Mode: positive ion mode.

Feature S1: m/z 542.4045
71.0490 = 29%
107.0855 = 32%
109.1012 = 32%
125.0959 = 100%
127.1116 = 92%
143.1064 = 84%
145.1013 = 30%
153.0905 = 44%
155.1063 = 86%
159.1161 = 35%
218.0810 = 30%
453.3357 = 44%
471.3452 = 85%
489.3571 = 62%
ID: Ion formula C30H56NO7+; adduct and structure open. Class: Prenol lipids. (p = 0.99). Retention time: 358 s.
Fragment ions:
489.3571: C30H49O5+ (loss of 2 H2O + NH3)
471.3452: C30H47O4+ (loss of H9NO3)
453.3357: C30H45O3+ (loss of H11NO4)
218.0810: C12H12NO3+
159.1161: C12H15+
155.1063: C9H15O2+
153.0905: C9H13O2+
145.1013: C11H13+
143.1064: C8H15O2+
127.1116: C8H15O+
125.0959: C8H13O+
109.1012: C8H13+
107.0855: C8H11+
71.0490: C4H7O+

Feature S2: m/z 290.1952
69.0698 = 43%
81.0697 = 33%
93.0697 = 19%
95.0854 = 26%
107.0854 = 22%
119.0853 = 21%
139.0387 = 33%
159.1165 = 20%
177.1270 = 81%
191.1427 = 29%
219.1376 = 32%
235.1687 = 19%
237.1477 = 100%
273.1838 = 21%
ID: Likely formula C14H24O5 ([M+NH4]+, ion C14H28NO5+). (p = 0.99). Retention time: 243 s.
Fragment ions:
237.1477: C14H21O3+ (loss of 2 H2O + NH3)
219.1376: C14H19O2+ (loss of H9NO3)
191.1427: C13H19O+ (loss of CH9NO4)
177.1270: C12H17O+
159.1165: C12H15+
139.0387: C7H7O3+
119.0853: C9H11+
107.0854: C8H11+
95.0854: C7H11+
93.0697: C7H9+
81.0697: C6H9+
69.0698: C5H9+

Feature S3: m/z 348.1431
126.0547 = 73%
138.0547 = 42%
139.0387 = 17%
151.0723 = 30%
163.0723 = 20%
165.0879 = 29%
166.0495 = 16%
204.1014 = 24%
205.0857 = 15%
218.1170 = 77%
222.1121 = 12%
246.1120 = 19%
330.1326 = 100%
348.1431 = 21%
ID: Likely formula C18H21NO6 ([M+H]+, ion C18H22NO6+). (p = 0.98). Retention time: 245 s.
Fragment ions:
348.1431: C18H22NO6+ precursor
330.1326: C18H20NO5+ (loss of H2O)
246.1120: C14H16NO3+
222.1121: C12H16NO3+
218.1170: C13H16NO2+
205.0857: C12H13O3+
204.1014: C12H14NO2+
166.0495: C8H8NO3+
139.0387: C7H7O3+
138.0547: C7H8NO2+
126.0547: C6H8NO2+

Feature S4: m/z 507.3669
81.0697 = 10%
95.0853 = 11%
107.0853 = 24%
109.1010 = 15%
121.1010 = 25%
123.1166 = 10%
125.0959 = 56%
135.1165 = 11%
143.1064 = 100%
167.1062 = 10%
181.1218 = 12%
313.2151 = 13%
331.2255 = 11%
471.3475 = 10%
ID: Level 3: related to the [M+H-H2O]+ ion of Cycloastragenol, CC(C)(O)C1CCC(C)(C2C(O)CC3(C)C4CC(O)C5C(C)(C)C(O)CCC56CC46CCC23C)O1, with +H2O2 (+34.0055 Da). Ion formula C30H51O6+. The link is tentative. Retention time: 395 s.
Fragment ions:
181.1218: C11H17O2+
167.1062: C10H15O2+
143.1064: C8H15O2+
135.1165: C10H15+
125.0959: C8H13O+
123.1166: C9H15+
109.1010: C8H13+
107.0853: C8H11+
95.0853: C7H11+
81.0697: C6H9+

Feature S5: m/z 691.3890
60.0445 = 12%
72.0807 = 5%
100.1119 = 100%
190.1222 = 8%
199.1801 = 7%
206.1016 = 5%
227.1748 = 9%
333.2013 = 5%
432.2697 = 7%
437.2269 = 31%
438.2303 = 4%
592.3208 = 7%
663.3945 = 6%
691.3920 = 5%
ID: Likely formula C35H54N4O10 ([M+H]+, ion C35H55N4O10+). (p = 0.98). Retention time: 357 s.
Fragment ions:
691.3920: C35H55N4O10+ precursor
663.3945: C34H55N4O9+ (loss of CO)
592.3208: C30H46N3O9+ (loss of C5H9NO)
437.2269: C22H33N2O7+
432.2697: C20H38N3O7+
333.2013: C15H29N2O6+
227.1748: C12H23N2O2+
206.1016: C8H16NO5+
199.1801: C11H23N2O+
190.1222: C12H16NO+
100.1119: C6H14N+
72.0807: C4H10N+
60.0445: C2H6NO+

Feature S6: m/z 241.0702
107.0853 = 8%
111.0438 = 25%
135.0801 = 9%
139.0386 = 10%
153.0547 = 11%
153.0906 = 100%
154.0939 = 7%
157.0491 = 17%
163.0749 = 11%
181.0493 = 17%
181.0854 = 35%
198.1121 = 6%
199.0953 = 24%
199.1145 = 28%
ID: Tentative composition C11H13O6+. (p = 0.87). Retention time: 268 s.
Fragment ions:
181.0493: C9H9O4+ (loss of C2H4O2)
163.0749: C10H11O2+ (loss of CH2O4)
157.0491: C7H9O4+ (loss of C4H4O2)
153.0906: C9H13O2+ (loss of C2O4)
153.0547: C8H9O3+ (loss of C3H4O3)
139.0386: C7H7O3+
135.0801: C9H11O+
111.0438: C6H7O2+
107.0853: C8H11+
Chance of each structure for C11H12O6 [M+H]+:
Fusarilactone B, COc1cc(=O)oc(C(C)=O)c1COC(C)=O, p=0.05
CC(=O)OCC1=CC(=O)C2OC2C1OC(C)=O, p=0.03
COC1=CC(=O)C(COC(C)=O)=C(OC)C1=O, p=0.03
something else, p=0.89

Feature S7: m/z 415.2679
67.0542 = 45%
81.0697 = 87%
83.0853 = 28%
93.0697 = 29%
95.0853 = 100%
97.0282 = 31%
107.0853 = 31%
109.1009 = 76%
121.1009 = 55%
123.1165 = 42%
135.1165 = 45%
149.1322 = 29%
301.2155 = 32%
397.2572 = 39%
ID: Likely formula C22H38O7 ([M+H]+, ion C22H39O7+). (p = 0.80). Retention time: 321 s.
Fragment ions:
397.2572: C22H37O6+ (loss of H2O)
301.2155: C20H29O2+
149.1322: C11H17+
135.1165: C10H15+
123.1165: C9H15+
109.1009: C8H13+
107.0853: C8H11+
97.0282: C5H5O2+
95.0853: C7H11+
93.0697: C7H9+
83.0853: C6H11+
81.0697: C6H9+
67.0542: C5H7+

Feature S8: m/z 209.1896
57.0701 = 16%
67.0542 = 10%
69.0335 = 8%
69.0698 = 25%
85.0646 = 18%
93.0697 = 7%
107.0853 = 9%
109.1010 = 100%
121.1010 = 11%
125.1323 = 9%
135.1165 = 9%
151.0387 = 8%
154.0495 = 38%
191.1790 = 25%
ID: Ion formula C14H25O+; adduct and structure open. (p = 1.00). Retention time: 308 s.
Fragment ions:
191.1790: C14H23+ (loss of H2O)
135.1165: C10H15+ (loss of C4H10O)
125.1323: C9H17+ (loss of C5H8O)
109.1010: C8H13+
107.0853: C8H11+
93.0697: C7H9+
85.0646: C5H9O+
69.0698: C5H9+
69.0335: C4H5O+
67.0542: C5H7+
57.0701: C4H9+

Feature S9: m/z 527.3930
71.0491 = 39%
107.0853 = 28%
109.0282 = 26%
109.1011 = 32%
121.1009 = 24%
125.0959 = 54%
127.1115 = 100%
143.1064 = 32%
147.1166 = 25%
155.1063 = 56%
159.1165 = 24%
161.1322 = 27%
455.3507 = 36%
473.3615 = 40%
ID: Likely formula C30H54O7 ([M+H]+, ion C30H55O7+). (p = 0.92). Retention time: 331 s.
Fragment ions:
473.3615: C30H49O4+ (loss of 3 H2O)
455.3507: C30H47O3+ (loss of H8O4)
161.1322: C12H17+
159.1165: C12H15+
155.1063: C9H15O2+
147.1166: C11H15+
143.1064: C8H15O2+
127.1115: C8H15O+
125.0959: C8H13O+
109.1011: C8H13+
109.0282: C6H5O2+
107.0853: C8H11+
71.0491: C4H7O+

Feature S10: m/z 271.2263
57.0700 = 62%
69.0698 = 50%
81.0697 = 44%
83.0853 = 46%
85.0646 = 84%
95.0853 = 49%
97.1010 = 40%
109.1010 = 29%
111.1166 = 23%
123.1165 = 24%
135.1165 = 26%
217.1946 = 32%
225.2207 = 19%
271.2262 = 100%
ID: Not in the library, but it fragments like FA 16:1 offset by +15.9949 = +O. So [M+H]+ of C16H30O3. Likely change: an extra oxygen (hydroxylated or oxidized form). The formula is firmer than the structure. Retention time: 392 s.
Fragment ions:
271.2262: C16H31O3+ precursor
135.1165: C10H15+
123.1165: C9H15+
111.1166: C8H15+
109.1010: C8H13+
97.1010: C7H13+
95.0853: C7H11+
85.0646: C5H9O+
83.0853: C6H11+
81.0697: C6H9+
69.0698: C5H9+
57.0700: C4H9+

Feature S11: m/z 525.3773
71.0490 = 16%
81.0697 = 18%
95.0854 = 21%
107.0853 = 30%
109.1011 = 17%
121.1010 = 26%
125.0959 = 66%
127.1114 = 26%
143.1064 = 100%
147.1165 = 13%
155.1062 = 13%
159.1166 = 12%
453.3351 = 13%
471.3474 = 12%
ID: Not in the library, but it fragments like Cycloastragenol (CC(C)(O)C1CCC(C)(C2C(O)CC3(C)C4CC(O)C5C(C)(C)C(O)CCC56CC46CCC23C)O1) offset by +34.0055 = +H2O2. Likely C30H52O7, observed as [M+H]+. The scaffold is a hypothesis. Retention time: 340 s.
Fragment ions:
471.3474: C30H47O4+ (loss of 3 H2O)
453.3351: C30H45O3+ (loss of H8O4)
159.1166: C12H15+
155.1062: C9H15O2+
147.1165: C11H15+
143.1064: C8H15O2+
127.1114: C8H15O+
125.0959: C8H13O+
109.1011: C8H13+
107.0853: C8H11+
95.0854: C7H11+
81.0697: C6H9+
71.0490: C4H7O+

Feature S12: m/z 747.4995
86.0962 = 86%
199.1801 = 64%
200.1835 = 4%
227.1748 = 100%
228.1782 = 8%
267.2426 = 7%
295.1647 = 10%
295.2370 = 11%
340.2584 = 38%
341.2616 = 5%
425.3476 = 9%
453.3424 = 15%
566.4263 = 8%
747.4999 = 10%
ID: Likely formula C39H66N6O8 ([M+H]+, ion C39H67N6O8+). Class: Polypeptides. (p = 0.99). Retention time: 312 s.
Fragment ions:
747.4999: C39H67N6O8+ precursor
566.4263: C30H56N5O5+
425.3476: C23H45N4O3+
340.2584: C18H34N3O3+
295.2370: C17H31N2O2+
295.1647: C15H23N2O4+
267.2426: C16H31N2O+
227.1748: C12H23N2O2+
199.1801: C11H23N2O+
86.0962: C5H12N+

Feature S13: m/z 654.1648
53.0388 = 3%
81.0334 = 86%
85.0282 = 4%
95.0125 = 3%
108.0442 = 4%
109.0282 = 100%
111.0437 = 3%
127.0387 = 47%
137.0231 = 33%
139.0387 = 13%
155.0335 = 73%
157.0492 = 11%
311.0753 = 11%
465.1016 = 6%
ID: Tentative composition C28H32NO17+. (p = 0.63). Retention time: 254 s.
Fragment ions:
465.1016: C21H21O12+
311.0753: C14H15O8+
157.0492: C7H9O4+
155.0335: C7H7O4+
139.0387: C7H7O3+
137.0231: C7H5O3+
127.0387: C6H7O3+
109.0282: C6H5O2+
85.0282: C4H5O2+
81.0334: C5H5O+

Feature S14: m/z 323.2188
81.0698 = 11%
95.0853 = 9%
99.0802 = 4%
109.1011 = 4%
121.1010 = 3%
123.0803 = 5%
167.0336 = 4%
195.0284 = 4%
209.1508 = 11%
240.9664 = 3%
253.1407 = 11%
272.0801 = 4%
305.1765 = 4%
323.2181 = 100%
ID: Ion formula C17H32NaO4+; adduct and structure open. Another ion of the same compound would help confirm this. (p = 0.96). Retention time: 254 s.
Fragment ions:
323.2181: C17H32NaO4+ precursor
253.1407: C12H22NaO4+ (loss of C5H10)
209.1508: C11H22NaO2+
123.0803: C8H11O+
109.1011: C8H13+
99.0802: C6H11O+
95.0853: C7H11+
81.0698: C6H9+

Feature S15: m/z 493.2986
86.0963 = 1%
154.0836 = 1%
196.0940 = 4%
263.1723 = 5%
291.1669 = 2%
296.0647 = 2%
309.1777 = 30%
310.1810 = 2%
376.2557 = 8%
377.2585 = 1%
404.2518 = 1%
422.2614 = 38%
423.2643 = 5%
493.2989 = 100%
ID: Likely formula C23H42N4O6 ([M+Na]+, ion C23H42N4NaO6+). (p = 0.99). Retention time: 279 s.
Fragment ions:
493.2989: C23H42N4NaO6+ precursor
422.2614: C20H37N3NaO5+ (loss of C3H5NO)
376.2557: C19H35N3NaO3+
309.1777: C14H26N2NaO4+
291.1669: C14H24N2NaO3+
263.1723: C13H24N2NaO2+
196.0940: C8H15NNaO3+

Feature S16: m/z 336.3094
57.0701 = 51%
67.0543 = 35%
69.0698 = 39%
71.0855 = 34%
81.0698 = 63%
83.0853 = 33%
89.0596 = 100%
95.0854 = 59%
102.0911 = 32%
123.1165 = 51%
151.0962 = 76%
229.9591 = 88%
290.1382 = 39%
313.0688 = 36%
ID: Ion formula C18H42NO4+; adduct and structure open. (p = 0.93). Retention time: 442 s.
Fragment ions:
151.0962: C6H15O4+
123.1165: C9H15+
95.0854: C7H11+
83.0853: C6H11+
81.0698: C6H9+
71.0855: C5H11+
69.0698: C5H9+
67.0543: C5H7+
57.0701: C4H9+

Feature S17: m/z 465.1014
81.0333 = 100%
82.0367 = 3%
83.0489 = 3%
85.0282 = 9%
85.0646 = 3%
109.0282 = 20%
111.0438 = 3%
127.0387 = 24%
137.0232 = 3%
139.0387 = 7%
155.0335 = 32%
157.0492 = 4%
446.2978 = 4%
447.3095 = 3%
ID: Tentative composition C21H21O12+. (p = 0.56). Retention time: 264 s.
Fragment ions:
155.0335: C7H7O4+
139.0387: C7H7O3+
127.0387: C6H7O3+
109.0282: C6H5O2+
85.0282: C4H5O2+
81.0333: C5H5O+

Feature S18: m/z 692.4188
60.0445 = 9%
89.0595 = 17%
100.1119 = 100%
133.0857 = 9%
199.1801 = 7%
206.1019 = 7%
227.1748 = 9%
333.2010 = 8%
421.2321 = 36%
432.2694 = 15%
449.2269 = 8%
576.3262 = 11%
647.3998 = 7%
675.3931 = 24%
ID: Likely formula C35H54N4O9 ([M+NH4]+, ion C35H58N5O9+). (p = 0.93). Retention time: 412 s.
Fragment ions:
675.3931: C35H55N4O9+ (loss of NH3)
647.3998: C34H55N4O8+ (loss of CH3NO)
576.3262: C30H46N3O8+
449.2269: C23H33N2O7+
432.2694: C20H38N3O7+
421.2321: C22H33N2O6+
333.2010: C15H29N2O6+
227.1748: C12H23N2O2+
206.1019: C8H16NO5+
199.1801: C11H23N2O+
100.1119: C6H14N+
60.0445: C2H6NO+

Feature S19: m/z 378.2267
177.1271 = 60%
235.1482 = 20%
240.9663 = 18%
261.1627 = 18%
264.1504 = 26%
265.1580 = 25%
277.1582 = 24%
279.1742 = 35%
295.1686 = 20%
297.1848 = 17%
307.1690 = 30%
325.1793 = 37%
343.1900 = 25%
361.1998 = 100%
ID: Likely formula C21H28O5 ([M+NH4]+, ion C21H32NO5+). (p = 0.97). Retention time: 315 s.
Fragment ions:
361.1998: C21H29O5+ (loss of NH3)
343.1900: C21H27O4+ (loss of H2O + NH3)
325.1793: C21H25O3+ (loss of 2 H2O + NH3)
307.1690: C21H23O2+ (loss of H9NO3)
297.1848: C20H25O2+ (loss of CH7NO3)
295.1686: C20H23O2+ (loss of CH9NO3)
279.1742: C20H23O+ (loss of CH9NO4)
277.1582: C20H21O+
265.1580: C19H21O+
264.1504: C19H20O+•
261.1627: C20H21+
235.1482: C18H19+
177.1271: C12H17O+
Chance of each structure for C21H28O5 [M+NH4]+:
CC12CCC(=O)C=C1C=CC1C2C(O)CC2(C)C1CCC2(O)C(=O)CO, p=0.12
something else, p=0.88

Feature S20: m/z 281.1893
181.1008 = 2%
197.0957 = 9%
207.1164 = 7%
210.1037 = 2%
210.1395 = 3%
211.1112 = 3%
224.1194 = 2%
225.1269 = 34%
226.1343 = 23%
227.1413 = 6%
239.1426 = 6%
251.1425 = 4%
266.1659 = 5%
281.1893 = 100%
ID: Ion formula C20H25O+; adduct and structure open. (p = 1.00). Retention time: 319 s.
Fragment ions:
281.1893: C20H25O+ precursor
266.1659: C19H22O+•
251.1425: C18H19O+ (loss of C2H6)
239.1426: C17H19O+ (loss of C3H6)
226.1343: C16H18O+•
225.1269: C16H17O+ (loss of C4H8)
211.1112: C15H15O+ (loss of C5H10)
207.1164: C16H15+ (loss of C4H10O)
197.0957: C14H13O+ (loss of C6H12)
181.1008: C14H13+

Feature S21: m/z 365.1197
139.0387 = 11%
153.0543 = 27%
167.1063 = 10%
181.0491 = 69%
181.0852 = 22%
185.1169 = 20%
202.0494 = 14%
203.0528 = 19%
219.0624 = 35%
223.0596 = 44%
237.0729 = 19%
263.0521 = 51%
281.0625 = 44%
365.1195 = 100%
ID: Likely formula C16H22O8 ([M+Na]+, ion C16H22NaO8+). (p = 0.96). Retention time: 267 s.
Fragment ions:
365.1195: C16H22NaO8+ precursor
281.0625: C11H14NaO7+ (loss of C5H8O)
263.0521: C11H12NaO6+
237.0729: C10H14NaO5+
223.0596: C11H11O5+
219.0624: C10H12NaO4+
203.0528: C6H12NaO6+
185.1169: C10H17O3+
181.0852: C10H13O3+
181.0491: C9H9O4+
167.1063: C10H15O2+
153.0543: C8H9O3+
139.0387: C7H7O3+

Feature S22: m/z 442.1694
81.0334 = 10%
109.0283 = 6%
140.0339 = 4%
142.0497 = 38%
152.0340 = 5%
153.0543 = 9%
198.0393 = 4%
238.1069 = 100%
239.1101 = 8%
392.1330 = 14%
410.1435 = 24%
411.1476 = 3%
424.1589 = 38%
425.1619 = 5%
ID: Tentative composition C20H28NO10+. (p = 0.76). Retention time: 230 s.
Fragment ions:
424.1589: C20H26NO9+ (loss of H2O)
410.1435: C19H24NO9+ (loss of CH4O)
392.1330: C19H22NO8+ (loss of CH6O2)
238.1069: C12H16NO4+
153.0543: C8H9O3+
152.0340: C7H6NO3+
142.0497: C6H8NO3+
140.0339: C6H6NO3+
109.0283: C6H5O2+
81.0334: C5H5O+

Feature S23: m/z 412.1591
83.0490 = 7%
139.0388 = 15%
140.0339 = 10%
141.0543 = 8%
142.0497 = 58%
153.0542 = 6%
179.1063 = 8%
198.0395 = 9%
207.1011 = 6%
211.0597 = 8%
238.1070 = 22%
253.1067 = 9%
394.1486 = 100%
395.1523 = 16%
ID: Likely formula C19H25NO9 ([M+H]+, ion C19H26NO9+). (p = 0.92). Retention time: 231 s.
Fragment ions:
394.1486: C19H24NO8+ (loss of H2O)
253.1067: C13H17O5+
238.1070: C12H16NO4+
211.0597: C10H11O5+
207.1011: C12H15O3+
198.0395: C8H8NO5+
179.1063: C11H15O2+
153.0542: C8H9O3+
142.0497: C6H8NO3+
141.0543: C7H9O3+
140.0339: C6H6NO3+
139.0388: C7H7O3+
83.0490: C5H7O+

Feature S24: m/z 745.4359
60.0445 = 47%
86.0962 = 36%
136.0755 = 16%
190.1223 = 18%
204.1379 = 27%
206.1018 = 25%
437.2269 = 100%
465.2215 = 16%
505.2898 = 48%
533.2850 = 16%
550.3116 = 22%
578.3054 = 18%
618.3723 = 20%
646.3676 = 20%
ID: Likely formula C39H60N4O10 ([M+H]+, ion C39H61N4O10+). (p = 0.93). Retention time: 436 s.
Fragment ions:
646.3676: C34H52N3O9+ (loss of C5H9NO)
618.3723: C33H52N3O8+
578.3054: C29H44N3O9+
550.3116: C28H44N3O8+
533.2850: C28H41N2O8+
505.2898: C27H41N2O7+
465.2215: C23H33N2O8+
437.2269: C22H33N2O7+
206.1018: C8H16NO5+
204.1379: C13H18NO+
190.1223: C12H16NO+
136.0755: C8H10NO+
86.0962: C5H12N+
60.0445: C2H6NO+

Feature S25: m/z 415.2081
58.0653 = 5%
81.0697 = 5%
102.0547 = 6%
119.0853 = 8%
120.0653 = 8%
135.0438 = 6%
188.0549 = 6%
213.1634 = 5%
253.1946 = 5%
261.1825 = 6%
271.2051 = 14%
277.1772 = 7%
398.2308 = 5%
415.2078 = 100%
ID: Likely formula C22H32O6 ([M+Na]+, ion C22H32NaO6+). (p = 0.91). Retention time: 327 s.
Fragment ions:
415.2078: C22H32NaO6+ precursor
277.1772: C15H26NaO3+
271.2051: C19H27O+
261.1825: C15H26NaO2+
253.1946: C19H25+
213.1634: C16H21+
135.0438: C8H7O2+
119.0853: C9H11+
81.0697: C6H9+

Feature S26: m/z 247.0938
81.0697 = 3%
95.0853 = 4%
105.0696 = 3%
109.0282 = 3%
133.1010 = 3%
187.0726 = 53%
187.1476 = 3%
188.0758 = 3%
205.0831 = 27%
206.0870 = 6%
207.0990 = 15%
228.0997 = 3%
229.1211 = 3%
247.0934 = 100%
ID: Likely formula C12H16O4 ([M+Na]+, ion C12H16NaO4+). (p = 0.95). Retention time: 229 s.
Fragment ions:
247.0934: C12H16NaO4+ precursor
205.0831: C10H14NaO3+ (loss of C2H2O)
187.0726: C10H12NaO2+ (loss of C2H4O2)
133.1010: C10H13+
109.0282: C6H5O2+
105.0696: C8H9+
95.0853: C7H11+
81.0697: C6H9+

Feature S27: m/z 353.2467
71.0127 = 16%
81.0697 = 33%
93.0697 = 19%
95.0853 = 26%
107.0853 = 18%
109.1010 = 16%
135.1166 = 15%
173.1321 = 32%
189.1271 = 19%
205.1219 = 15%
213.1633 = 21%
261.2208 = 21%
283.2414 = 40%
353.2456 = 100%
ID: Ion formula C24H33O2+; adduct and structure open. (p = 0.99). Retention time: 426 s.
Fragment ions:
353.2456: C24H33O2+ precursor
283.2414: C21H31+ (loss of C3H2O2)
261.2208: C18H29O+ (loss of C6H4O)
213.1633: C16H21+
205.1219: C13H17O2+
189.1271: C13H17O+
173.1321: C13H17+
135.1166: C10H15+
109.1010: C8H13+
107.0853: C8H11+
95.0853: C7H11+
93.0697: C7H9+
81.0697: C6H9+
71.0127: C3H3O2+

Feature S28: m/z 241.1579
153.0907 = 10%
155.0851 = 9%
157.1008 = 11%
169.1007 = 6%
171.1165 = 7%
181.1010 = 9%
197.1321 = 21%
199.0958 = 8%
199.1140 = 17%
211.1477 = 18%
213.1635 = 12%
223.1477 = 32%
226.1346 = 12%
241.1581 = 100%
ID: Ion formula C17H21O+; adduct and structure open. (p = 0.98). Retention time: 378 s.
Fragment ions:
241.1581: C17H21O+ precursor
226.1346: C16H18O+•
223.1477: C17H19+ (loss of H2O)
213.1635: C16H21+ (loss of CO)
211.1477: C16H19+ (loss of CH2O)
197.1321: C15H17+ (loss of C2H4O)
181.1010: C14H13+ (loss of C3H8O)
171.1165: C13H15+ (loss of C4H6O)
169.1007: C13H13+ (loss of C4H8O)
157.1008: C12H13+ (loss of C5H8O)
155.0851: C12H11+ (loss of C5H10O)

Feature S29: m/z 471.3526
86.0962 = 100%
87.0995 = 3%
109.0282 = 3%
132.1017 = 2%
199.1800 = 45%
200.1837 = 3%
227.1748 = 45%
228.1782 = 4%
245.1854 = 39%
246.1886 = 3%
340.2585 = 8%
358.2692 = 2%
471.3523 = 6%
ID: Likely formula C24H46N4O5 ([M+H]+, ion C24H47N4O5+). (p = 0.99). Retention time: 290 s.
Fragment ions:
471.3523: C24H47N4O5+ precursor
340.2585: C18H34N3O3+
245.1854: C12H25N2O3+
227.1748: C12H23N2O2+
199.1800: C11H23N2O+
86.0962: C5H12N+

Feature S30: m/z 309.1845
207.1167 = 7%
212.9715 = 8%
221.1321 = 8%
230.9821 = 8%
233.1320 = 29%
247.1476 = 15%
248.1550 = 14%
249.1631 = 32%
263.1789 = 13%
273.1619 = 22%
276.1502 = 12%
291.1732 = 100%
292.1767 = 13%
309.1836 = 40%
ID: Ion formula C21H25O2+; adduct and structure open. (p = 1.00). Retention time: 312 s.
Fragment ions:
309.1836: C21H25O2+ precursor
291.1732: C21H23O+ (loss of H2O)
276.1502: C20H20O+•
263.1789: C20H23+ (loss of CH2O2)
249.1631: C19H21+ (loss of C2H4O2)
248.1550: C19H20+•
247.1476: C19H19+ (loss of C2H6O2)
233.1320: C18H17+ (loss of C3H8O2)
221.1321: C17H17+ (loss of C4H8O2)
207.1167: C16H15+

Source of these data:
Species: Alternaria
MS platform: Q Exactive
Material: fungal culture extract
Method: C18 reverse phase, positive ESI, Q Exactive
Time: 3 weeks
Extract: ethyl acetate
Title: Chemical and Genetic Fungal Diversity
Keywords: LCMS, ALTERNARIA
Repository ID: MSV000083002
